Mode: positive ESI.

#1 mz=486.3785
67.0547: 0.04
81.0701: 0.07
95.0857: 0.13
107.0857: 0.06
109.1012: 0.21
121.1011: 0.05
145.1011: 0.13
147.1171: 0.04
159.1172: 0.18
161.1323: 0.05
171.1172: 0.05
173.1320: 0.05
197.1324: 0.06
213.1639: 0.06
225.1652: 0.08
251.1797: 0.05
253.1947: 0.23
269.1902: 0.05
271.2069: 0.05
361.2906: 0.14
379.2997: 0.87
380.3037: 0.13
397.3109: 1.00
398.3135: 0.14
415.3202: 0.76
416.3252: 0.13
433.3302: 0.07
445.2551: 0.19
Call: Likely formula C27H48O6 ([M+NH4]+, ion C27H52NO6+). (p = 0.98). RT 240 s.
Assigned peaks: 67.0547: C5H7+ | 81.0701: C6H9+ | 95.0857: C7H11+ | 107.0857: C8H11+ | 109.1012: C8H13+ | 121.1011: C9H13+ | 145.1011: C11H13+ | 147.1171: C11H15+ | 159.1172: C12H15+ | 161.1323: C12H17+ | 171.1172: C13H15+ | 173.1320: C13H17+ | 197.1324: C15H17+ | 213.1639: C16H21+ | 251.1797: C19H23+ | 253.1947: C19H25+ | 397.3109: C27H41O2+ | 415.3202: C27H43O3+ | 433.3302: C27H45O4+

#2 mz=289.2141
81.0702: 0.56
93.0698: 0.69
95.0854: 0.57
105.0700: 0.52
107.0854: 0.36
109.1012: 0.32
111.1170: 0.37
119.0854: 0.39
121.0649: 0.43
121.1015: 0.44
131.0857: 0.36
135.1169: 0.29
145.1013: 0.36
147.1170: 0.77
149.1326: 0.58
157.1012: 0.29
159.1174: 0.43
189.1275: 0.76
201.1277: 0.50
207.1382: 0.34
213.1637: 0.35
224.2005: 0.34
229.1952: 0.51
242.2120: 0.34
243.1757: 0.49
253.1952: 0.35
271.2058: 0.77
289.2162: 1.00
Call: Composition C19H29O2+; not identified further. (p = 1.00). RT 231 s.
Assigned peaks: 81.0702: C6H9+ | 93.0698: C7H9+ | 95.0854: C7H11+ | 105.0700: C8H9+ | 107.0854: C8H11+ | 109.1012: C8H13+ | 111.1170: C8H15+ | 119.0854: C9H11+ | 121.0649: C8H9O+ | 121.1015: C9H13+ | 131.0857: C10H11+ | 135.1169: C10H15+ | 145.1013: C11H13+ | 147.1170: C11H15+ | 149.1326: C11H17+ | 157.1012: C12H13+ | 159.1174: C12H15+ | 189.1275: C13H17O+ | 201.1277: C14H17O+ | 207.1382: C13H19O2+ | 213.1637: C16H21+ | 229.1952: C17H25+ | 243.1757: C17H23O+ | 253.1952: C19H25+ | 271.2058: C19H27O+ | 289.2162: C19H29O2+ (precursor)

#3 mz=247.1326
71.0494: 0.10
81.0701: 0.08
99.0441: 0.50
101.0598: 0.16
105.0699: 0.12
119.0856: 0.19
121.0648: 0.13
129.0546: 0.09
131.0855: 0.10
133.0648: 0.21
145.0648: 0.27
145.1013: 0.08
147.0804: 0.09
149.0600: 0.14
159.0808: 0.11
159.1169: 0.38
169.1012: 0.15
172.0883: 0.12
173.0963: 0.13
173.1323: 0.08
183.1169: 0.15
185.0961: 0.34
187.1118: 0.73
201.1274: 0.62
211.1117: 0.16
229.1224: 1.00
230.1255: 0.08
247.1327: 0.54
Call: Composition C15H19O3+; not identified further. (p = 1.00). RT 239 s.
Assigned peaks: 71.0494: C4H7O+ | 81.0701: C6H9+ | 99.0441: C5H7O2+ | 101.0598: C5H9O2+ | 105.0699: C8H9+ | 119.0856: C9H11+ | 121.0648: C8H9O+ | 129.0546: C6H9O3+ | 131.0855: C10H11+ | 133.0648: C9H9O+ | 145.0648: C10H9O+ | 145.1013: C11H13+ | 147.0804: C10H11O+ | 149.0600: C9H9O2+ | 159.0808: C11H11O+ | 159.1169: C12H15+ | 169.1012: C13H13+ | 172.0883: C12H12O+• | 173.0963: C12H13O+ | 173.1323: C13H17+ | 183.1169: C14H15+ | 185.0961: C13H13O+ | 187.1118: C13H15O+ | 201.1274: C14H17O+ | 211.1117: C15H15O+ | 229.1224: C15H17O2+ | 247.1327: C15H19O3+ (precursor)

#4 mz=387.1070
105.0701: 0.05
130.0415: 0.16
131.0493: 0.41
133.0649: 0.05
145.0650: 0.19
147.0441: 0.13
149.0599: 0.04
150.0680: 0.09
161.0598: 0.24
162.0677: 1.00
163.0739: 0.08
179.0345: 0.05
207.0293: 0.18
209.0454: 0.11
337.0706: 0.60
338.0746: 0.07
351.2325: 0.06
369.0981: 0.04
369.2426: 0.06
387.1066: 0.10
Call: C20H18O8, seen as [M+H]+. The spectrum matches Cleomiscosin A, COc1cc(C2Oc3c(OC)cc4ccc(=O)oc4c3OC2CO)ccc1O (MSI level 2). Regioisomers cannot be ruled out by MS2. RT 235 s.
Assigned peaks: 105.0701: C8H9+ | 130.0415: C9H6O+• | 131.0493: C9H7O+ | 133.0649: C9H9O+ | 145.0650: C10H9O+ | 147.0441: C9H7O2+ | 149.0599: C9H9O2+ | 161.0598: C10H9O2+ | 162.0677: C10H10O2+• | 179.0345: C9H7O4+ | 207.0293: C10H7O5+ | 209.0454: C10H9O5+ | 337.0706: C19H13O6+ | 369.0981: C20H17O7+ | 387.1066: C20H19O8+ (precursor)

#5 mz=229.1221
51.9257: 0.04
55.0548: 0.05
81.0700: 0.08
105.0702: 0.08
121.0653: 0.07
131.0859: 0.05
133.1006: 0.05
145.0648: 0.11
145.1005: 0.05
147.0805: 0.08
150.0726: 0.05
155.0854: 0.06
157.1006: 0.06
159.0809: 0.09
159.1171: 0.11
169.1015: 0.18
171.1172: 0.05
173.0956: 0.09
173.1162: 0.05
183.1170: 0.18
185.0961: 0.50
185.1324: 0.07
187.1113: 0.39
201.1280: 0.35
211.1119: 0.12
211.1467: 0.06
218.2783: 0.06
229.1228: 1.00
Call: Composition C15H17O2+; not identified further. (p = 1.00). RT 241 s.
Assigned peaks: 55.0548: C4H7+ | 81.0700: C6H9+ | 105.0702: C8H9+ | 121.0653: C8H9O+ | 131.0859: C10H11+ | 133.1006: C10H13+ | 145.0648: C10H9O+ | 145.1005: C11H13+ | 147.0805: C10H11O+ | 155.0854: C12H11+ | 157.1006: C12H13+ | 159.0809: C11H11O+ | 159.1171: C12H15+ | 169.1015: C13H13+ | 171.1172: C13H15+ | 173.0956: C12H13O+ | 183.1170: C14H15+ | 185.0961: C13H13O+ | 185.1324: C14H17+ | 187.1113: C13H15O+ | 201.1280: C14H17O+ | 211.1119: C15H15O+ | 229.1228: C15H17O2+ (precursor)

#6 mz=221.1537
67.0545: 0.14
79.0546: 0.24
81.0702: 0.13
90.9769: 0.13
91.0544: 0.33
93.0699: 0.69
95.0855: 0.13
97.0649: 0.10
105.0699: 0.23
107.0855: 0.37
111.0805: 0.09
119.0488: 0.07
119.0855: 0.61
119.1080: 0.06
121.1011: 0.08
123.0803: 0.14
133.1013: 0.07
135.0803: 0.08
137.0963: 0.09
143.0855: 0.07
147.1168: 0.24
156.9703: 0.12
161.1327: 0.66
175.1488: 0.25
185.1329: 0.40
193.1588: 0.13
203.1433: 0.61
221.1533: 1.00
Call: Composition C14H21O2+; not identified further. (p = 1.00). RT 238 s.
Assigned peaks: 67.0545: C5H7+ | 79.0546: C6H7+ | 81.0702: C6H9+ | 91.0544: C7H7+ | 93.0699: C7H9+ | 95.0855: C7H11+ | 97.0649: C6H9O+ | 105.0699: C8H9+ | 107.0855: C8H11+ | 111.0805: C7H11O+ | 119.0488: C8H7O+ | 119.0855: C9H11+ | 121.1011: C9H13+ | 123.0803: C8H11O+ | 133.1013: C10H13+ | 135.0803: C9H11O+ | 137.0963: C9H13O+ | 143.0855: C11H11+ | 147.1168: C11H15+ | 161.1327: C12H17+ | 175.1488: C13H19+ | 185.1329: C14H17+ | 193.1588: C13H21O+ | 203.1433: C14H19O+ | 221.1533: C14H21O2+ (precursor)

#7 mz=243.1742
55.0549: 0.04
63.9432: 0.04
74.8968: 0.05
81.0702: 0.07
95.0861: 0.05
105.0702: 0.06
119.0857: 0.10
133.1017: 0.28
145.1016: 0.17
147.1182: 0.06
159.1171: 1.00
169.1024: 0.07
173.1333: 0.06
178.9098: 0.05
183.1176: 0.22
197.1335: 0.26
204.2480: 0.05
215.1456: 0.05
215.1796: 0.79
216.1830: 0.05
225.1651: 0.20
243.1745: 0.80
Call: Composition C17H23O+; not identified further. (p = 1.00) May be an in-source fragment of scan 2. RT 228 s.
Assigned peaks: 55.0549: C4H7+ | 81.0702: C6H9+ | 95.0861: C7H11+ | 105.0702: C8H9+ | 119.0857: C9H11+ | 133.1017: C10H13+ | 145.1016: C11H13+ | 159.1171: C12H15+ | 173.1333: C13H17+ | 183.1176: C14H15+ | 197.1335: C15H17+ | 215.1796: C16H23+ | 225.1651: C17H21+ | 243.1745: C17H23O+ (precursor)

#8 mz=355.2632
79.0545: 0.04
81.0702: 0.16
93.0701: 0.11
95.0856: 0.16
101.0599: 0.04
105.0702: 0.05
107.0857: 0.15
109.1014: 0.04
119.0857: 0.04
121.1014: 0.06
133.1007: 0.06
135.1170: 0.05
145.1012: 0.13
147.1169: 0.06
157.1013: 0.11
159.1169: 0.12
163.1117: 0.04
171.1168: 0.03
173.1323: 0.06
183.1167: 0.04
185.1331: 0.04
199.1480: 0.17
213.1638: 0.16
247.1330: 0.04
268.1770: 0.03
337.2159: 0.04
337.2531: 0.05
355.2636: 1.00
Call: Composition C24H35O2+; not identified further. (p = 1.00). RT 229 s.
Assigned peaks: 79.0545: C6H7+ | 81.0702: C6H9+ | 93.0701: C7H9+ | 95.0856: C7H11+ | 101.0599: C5H9O2+ | 105.0702: C8H9+ | 107.0857: C8H11+ | 109.1014: C8H13+ | 119.0857: C9H11+ | 121.1014: C9H13+ | 133.1007: C10H13+ | 135.1170: C10H15+ | 145.1012: C11H13+ | 147.1169: C11H15+ | 157.1013: C12H13+ | 159.1169: C12H15+ | 163.1117: C11H15O+ | 171.1168: C13H15+ | 173.1323: C13H17+ | 183.1167: C14H15+ | 185.1331: C14H17+ | 199.1480: C15H19+ | 213.1638: C16H21+ | 337.2531: C24H33O+ | 355.2636: C24H35O2+ (precursor)

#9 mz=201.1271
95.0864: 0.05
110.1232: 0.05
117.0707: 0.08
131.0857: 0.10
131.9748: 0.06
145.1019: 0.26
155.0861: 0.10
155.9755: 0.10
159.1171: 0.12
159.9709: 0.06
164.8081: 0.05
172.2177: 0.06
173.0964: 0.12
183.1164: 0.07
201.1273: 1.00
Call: Composition C14H17O+; not identified further. (p = 0.92). RT 240 s.
Assigned peaks: 95.0864: C7H11+ | 117.0707: C9H9+ | 131.0857: C10H11+ | 145.1019: C11H13+ | 155.0861: C12H11+ | 159.1171: C12H15+ | 173.0964: C12H13O+ | 183.1164: C14H15+ | 201.1273: C14H17O+ (precursor)
Possible structures (probability): pentacyclo[6.6.0.01,11.02,11.03,7]tetradec-4-en-10-one, O=C1CC2C3CC=CC3C3C14CCCC234 as [M+H]+: 6% | Pterosin B, Cc1cc2c(c(C)c1CCO)C(=O)C(C)C2 as [M+H-H2O]+: 5% | 3-(2-ethyl-2,3-dihydro-1H-inden-5-yl)prop-2-enal, CCC1Cc2ccc(C=CC=O)cc2C1 as [M+H]+: 4% | something else: 85%

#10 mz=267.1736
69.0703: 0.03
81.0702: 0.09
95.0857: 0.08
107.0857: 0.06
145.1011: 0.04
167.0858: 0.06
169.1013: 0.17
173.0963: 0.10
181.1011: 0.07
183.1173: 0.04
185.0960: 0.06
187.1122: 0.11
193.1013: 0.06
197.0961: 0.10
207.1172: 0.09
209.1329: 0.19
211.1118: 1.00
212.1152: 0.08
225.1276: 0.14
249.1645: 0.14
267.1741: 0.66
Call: Composition C19H23O+; not identified further. (p = 0.99). RT 229 s.
Assigned peaks: 81.0702: C6H9+ | 95.0857: C7H11+ | 107.0857: C8H11+ | 167.0858: C13H11+ | 169.1013: C13H13+ | 173.0963: C12H13O+ | 181.1011: C14H13+ | 185.0960: C13H13O+ | 187.1122: C13H15O+ | 193.1013: C15H13+ | 197.0961: C14H13O+ | 207.1172: C16H15+ | 209.1329: C16H17+ | 211.1118: C15H15O+ | 225.1276: C16H17O+ | 249.1645: C19H21+ | 267.1741: C19H23O+ (precursor)

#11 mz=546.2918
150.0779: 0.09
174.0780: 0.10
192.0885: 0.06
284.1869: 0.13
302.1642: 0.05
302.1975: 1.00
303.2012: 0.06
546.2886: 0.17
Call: No annotation. RT 225 s.

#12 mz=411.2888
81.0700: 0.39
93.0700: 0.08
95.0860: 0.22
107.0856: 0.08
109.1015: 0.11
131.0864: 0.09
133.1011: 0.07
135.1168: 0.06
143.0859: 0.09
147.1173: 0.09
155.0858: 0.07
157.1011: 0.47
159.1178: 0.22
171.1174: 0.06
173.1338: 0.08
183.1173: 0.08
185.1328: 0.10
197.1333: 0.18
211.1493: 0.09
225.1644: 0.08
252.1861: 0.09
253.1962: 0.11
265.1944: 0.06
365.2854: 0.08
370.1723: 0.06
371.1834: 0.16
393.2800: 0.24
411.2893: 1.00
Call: Composition C27H39O3+; not identified further. (p = 1.00). RT 239 s.
Assigned peaks: 81.0700: C6H9+ | 93.0700: C7H9+ | 95.0860: C7H11+ | 107.0856: C8H11+ | 109.1015: C8H13+ | 131.0864: C10H11+ | 133.1011: C10H13+ | 135.1168: C10H15+ | 143.0859: C11H11+ | 147.1173: C11H15+ | 155.0858: C12H11+ | 157.1011: C12H13+ | 159.1178: C12H15+ | 171.1174: C13H15+ | 183.1173: C14H15+ | 185.1328: C14H17+ | 197.1333: C15H17+ | 211.1493: C16H19+ | 225.1644: C17H21+ | 253.1962: C19H25+ | 265.1944: C20H25+ | 365.2854: C26H37O+ | 393.2800: C27H37O2+ | 411.2893: C27H39O3+ (precursor)

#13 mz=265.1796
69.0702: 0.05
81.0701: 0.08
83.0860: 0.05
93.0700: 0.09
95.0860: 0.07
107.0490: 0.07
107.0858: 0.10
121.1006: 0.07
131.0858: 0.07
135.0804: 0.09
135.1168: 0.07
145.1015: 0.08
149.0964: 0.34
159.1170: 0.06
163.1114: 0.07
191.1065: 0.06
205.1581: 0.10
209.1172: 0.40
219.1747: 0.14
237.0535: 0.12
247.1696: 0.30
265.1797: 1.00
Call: Composition C16H25O3+; not identified further. (p = 1.00). RT 236 s.
Assigned peaks: 69.0702: C5H9+ | 81.0701: C6H9+ | 83.0860: C6H11+ | 93.0700: C7H9+ | 95.0860: C7H11+ | 107.0490: C7H7O+ | 107.0858: C8H11+ | 121.1006: C9H13+ | 131.0858: C10H11+ | 135.0804: C9H11O+ | 135.1168: C10H15+ | 145.1015: C11H13+ | 149.0964: C10H13O+ | 159.1170: C12H15+ | 163.1114: C11H15O+ | 191.1065: C12H15O2+ | 205.1581: C14H21O+ | 209.1172: C12H17O3+ | 219.1747: C15H23O+ | 247.1696: C16H23O2+ | 265.1797: C16H25O3+ (precursor)

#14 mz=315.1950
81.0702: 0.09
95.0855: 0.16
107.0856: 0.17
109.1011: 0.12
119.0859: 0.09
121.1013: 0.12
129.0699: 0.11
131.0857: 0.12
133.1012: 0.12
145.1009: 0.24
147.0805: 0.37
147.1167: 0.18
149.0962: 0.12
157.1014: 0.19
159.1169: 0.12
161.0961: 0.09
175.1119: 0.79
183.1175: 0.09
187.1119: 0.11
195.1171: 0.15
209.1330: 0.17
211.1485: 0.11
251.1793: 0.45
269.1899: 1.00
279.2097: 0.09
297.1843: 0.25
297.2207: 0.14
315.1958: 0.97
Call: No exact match. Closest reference: 7-hydroxy-1,4a-dimethyl-9-oxo-7-propan-2-yl-2,3,4,4b,5,6,10,10a-octahydrophenanthrene-1-carboxylic acid, CC(C)C1(O)C=C2C(=O)CC3C(C)(C(=O)O)CCCC3(C)C2CC1 ([M+H-H2O]+ 317.2111), shifted by -2.0157 (-H2). That gives C20H27O3+. The formula is firmer than the structure. RT 239 s.
Assigned peaks: 81.0702: C6H9+ | 95.0855: C7H11+ | 107.0856: C8H11+ | 109.1011: C8H13+ | 119.0859: C9H11+ | 121.1013: C9H13+ | 129.0699: C10H9+ | 131.0857: C10H11+ | 133.1012: C10H13+ | 145.1009: C11H13+ | 147.0805: C10H11O+ | 147.1167: C11H15+ | 149.0962: C10H13O+ | 157.1014: C12H13+ | 159.1169: C12H15+ | 161.0961: C11H13O+ | 175.1119: C12H15O+ | 183.1175: C14H15+ | 187.1119: C13H15O+ | 195.1171: C15H15+ | 209.1330: C16H17+ | 211.1485: C16H19+ | 251.1793: C19H23+ | 269.1899: C19H25O+ | 297.1843: C20H25O2+ | 315.1958: C20H27O3+ (precursor)

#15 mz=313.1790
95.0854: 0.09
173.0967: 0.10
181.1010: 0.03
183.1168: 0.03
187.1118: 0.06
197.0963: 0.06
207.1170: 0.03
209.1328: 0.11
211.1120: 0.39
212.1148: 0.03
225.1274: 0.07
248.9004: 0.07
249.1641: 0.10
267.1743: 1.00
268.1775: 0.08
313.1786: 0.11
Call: Composition C20H25O3+; not identified further. (p = 1.00). RT 241 s.
Assigned peaks: 95.0854: C7H11+ | 173.0967: C12H13O+ | 187.1118: C13H15O+ | 197.0963: C14H13O+ | 209.1328: C16H17+ | 211.1120: C15H15O+ | 225.1274: C16H17O+ | 249.1641: C19H21+ | 267.1743: C19H23O+ | 313.1786: C20H25O3+ (precursor)

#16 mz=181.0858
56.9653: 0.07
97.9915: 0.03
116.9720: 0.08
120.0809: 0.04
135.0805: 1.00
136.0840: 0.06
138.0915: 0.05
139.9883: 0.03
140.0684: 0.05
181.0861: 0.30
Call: Likely formula C10H12O3 ([M+H]+, ion C10H13O3+). (p = 0.95). RT 227 s.
Assigned peaks: 135.0805: C9H11O+ | 181.0861: C10H13O3+ (precursor)

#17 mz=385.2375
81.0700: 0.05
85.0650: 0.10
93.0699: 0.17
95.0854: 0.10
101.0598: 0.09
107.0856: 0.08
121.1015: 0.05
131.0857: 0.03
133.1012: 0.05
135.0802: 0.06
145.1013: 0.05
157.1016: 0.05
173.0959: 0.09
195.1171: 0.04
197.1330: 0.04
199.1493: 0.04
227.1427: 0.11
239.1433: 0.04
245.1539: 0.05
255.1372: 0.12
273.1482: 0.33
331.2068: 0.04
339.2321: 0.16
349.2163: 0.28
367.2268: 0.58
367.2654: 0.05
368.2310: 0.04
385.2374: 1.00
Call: Composition C24H33O4+; not identified further. Class: Steroids and steroid derivatives. (p = 1.00). RT 237 s.
Assigned peaks: 81.0700: C6H9+ | 85.0650: C5H9O+ | 93.0699: C7H9+ | 95.0854: C7H11+ | 101.0598: C5H9O2+ | 107.0856: C8H11+ | 121.1015: C9H13+ | 131.0857: C10H11+ | 133.1012: C10H13+ | 135.0802: C9H11O+ | 145.1013: C11H13+ | 157.1016: C12H13+ | 173.0959: C12H13O+ | 195.1171: C15H15+ | 197.1330: C15H17+ | 199.1493: C15H19+ | 227.1427: C16H19O+ | 239.1433: C17H19O+ | 245.1539: C16H21O2+ | 255.1372: C17H19O2+ | 273.1482: C17H21O3+ | 331.2068: C24H27O+ | 339.2321: C23H31O2+ | 349.2163: C24H29O2+ | 367.2268: C24H31O3+ | 385.2374: C24H33O4+ (precursor)

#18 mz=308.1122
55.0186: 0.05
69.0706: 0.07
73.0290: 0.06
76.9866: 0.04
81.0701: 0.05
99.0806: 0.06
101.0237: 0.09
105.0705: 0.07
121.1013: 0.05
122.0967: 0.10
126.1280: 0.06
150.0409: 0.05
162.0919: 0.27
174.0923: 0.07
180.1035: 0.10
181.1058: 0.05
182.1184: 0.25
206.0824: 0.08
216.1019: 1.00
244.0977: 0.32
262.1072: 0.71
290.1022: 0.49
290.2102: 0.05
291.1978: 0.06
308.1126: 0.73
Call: Likely formula C15H17NO6 ([M+H]+, ion C15H18NO6+). (p = 0.84). RT 238 s.
Assigned peaks: 55.0186: C3H3O+ | 69.0706: C5H9+ | 73.0290: C3H5O2+ | 76.9866: CHO4+ | 81.0701: C6H9+ | 99.0806: C6H11O+ | 101.0237: C4H5O3+ | 105.0705: C8H9+ | 121.1013: C9H13+ | 122.0967: C8H12N+ | 162.0919: C10H12NO+ | 174.0923: C11H12NO+ | 206.0824: C11H12NO3+ | 216.1019: C13H14NO2+ | 244.0977: C14H14NO3+ | 262.1072: C14H16NO4+ | 290.1022: C15H16NO5+ | 308.1126: C15H18NO6+ (precursor)

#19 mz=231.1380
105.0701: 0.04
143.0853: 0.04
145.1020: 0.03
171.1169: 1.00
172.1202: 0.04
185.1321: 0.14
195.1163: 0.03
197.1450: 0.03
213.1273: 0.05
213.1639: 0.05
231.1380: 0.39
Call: Composition C15H19O2+; not identified further. (p = 1.00). RT 231 s.
Assigned peaks: 143.0853: C11H11+ | 171.1169: C13H15+ | 185.1321: C14H17+ | 213.1273: C15H17O+ | 231.1380: C15H19O2+ (precursor)

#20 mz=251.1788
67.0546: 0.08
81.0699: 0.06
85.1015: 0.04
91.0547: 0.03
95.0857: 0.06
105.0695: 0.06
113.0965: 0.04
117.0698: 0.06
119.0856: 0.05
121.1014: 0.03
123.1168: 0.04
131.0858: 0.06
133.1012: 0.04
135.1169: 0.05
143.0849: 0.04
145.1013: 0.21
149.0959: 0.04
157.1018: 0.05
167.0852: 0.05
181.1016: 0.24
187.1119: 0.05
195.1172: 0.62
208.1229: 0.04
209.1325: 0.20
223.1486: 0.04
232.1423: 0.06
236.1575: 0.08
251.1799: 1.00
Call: Composition C19H23+; not identified further. (p = 0.99). RT 239 s.
Assigned peaks: 67.0546: C5H7+ | 81.0699: C6H9+ | 85.1015: C6H13+ | 91.0547: C7H7+ | 95.0857: C7H11+ | 105.0695: C8H9+ | 117.0698: C9H9+ | 119.0856: C9H11+ | 121.1014: C9H13+ | 123.1168: C9H15+ | 131.0858: C10H11+ | 133.1012: C10H13+ | 135.1169: C10H15+ | 143.0849: C11H11+ | 145.1013: C11H13+ | 157.1018: C12H13+ | 167.0852: C13H11+ | 181.1016: C14H13+ | 195.1172: C15H15+ | 209.1325: C16H17+ | 223.1486: C17H19+ | 251.1799: C19H23+ (precursor)

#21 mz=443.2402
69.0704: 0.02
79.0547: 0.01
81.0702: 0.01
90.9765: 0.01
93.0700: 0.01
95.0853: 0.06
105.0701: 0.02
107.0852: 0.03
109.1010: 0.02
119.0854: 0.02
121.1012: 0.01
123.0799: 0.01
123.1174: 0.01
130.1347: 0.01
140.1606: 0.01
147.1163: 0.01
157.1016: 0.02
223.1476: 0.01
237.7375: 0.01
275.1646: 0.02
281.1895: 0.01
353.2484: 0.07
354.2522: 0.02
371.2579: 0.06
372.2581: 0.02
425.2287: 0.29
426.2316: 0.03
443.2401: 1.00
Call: Likely formula C24H36O6 ([M+Na]+, ion C24H36NaO6+). (p = 0.92). RT 238 s.
Assigned peaks: 69.0704: C5H9+ | 79.0547: C6H7+ | 81.0702: C6H9+ | 93.0700: C7H9+ | 95.0853: C7H11+ | 105.0701: C8H9+ | 107.0852: C8H11+ | 109.1010: C8H13+ | 119.0854: C9H11+ | 121.1012: C9H13+ | 123.0799: C8H11O+ | 123.1174: C9H15+ | 147.1163: C11H15+ | 157.1016: C12H13+ | 223.1476: C17H19+ | 275.1646: C17H23O3+ | 281.1895: C20H25O+ | 425.2287: C24H34NaO5+ | 443.2401: C24H36NaO6+ (precursor)

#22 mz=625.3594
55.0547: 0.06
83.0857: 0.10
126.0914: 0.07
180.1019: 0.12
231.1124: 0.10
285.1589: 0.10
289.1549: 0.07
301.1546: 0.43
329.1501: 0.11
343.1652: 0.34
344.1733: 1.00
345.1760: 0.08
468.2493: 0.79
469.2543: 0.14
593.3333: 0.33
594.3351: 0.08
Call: Likely formula C34H48N4O7 ([M+H]+, ion C34H49N4O7+). Class: Tetrapyrroles and derivatives. (p = 0.98). RT 230 s.
Assigned peaks: 55.0547: C4H7+ | 83.0857: C6H11+ | 126.0914: C7H12NO+ | 180.1019: C10H14NO2+ | 231.1124: C13H15N2O2+ | 285.1589: C17H21N2O2+ | 289.1549: C16H21N2O3+ | 301.1546: C17H21N2O3+ | 329.1501: C18H21N2O4+ | 343.1652: C19H23N2O4+ | 344.1733: C19H24N2O4+• | 468.2493: C26H34N3O5+ | 593.3333: C33H45N4O6+

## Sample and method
Species: Rattus norvegicus
Mass spectrometer: Q Exactive
Preparation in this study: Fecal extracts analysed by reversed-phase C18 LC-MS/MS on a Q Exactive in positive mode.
Material: feces
Setting: chronic disruption of rhythms
Treatment: prebiotic diet
Title: ONR Primary - Rat - fecal
Tags: ONR, Stool, metabolomics, sleep, GNPS
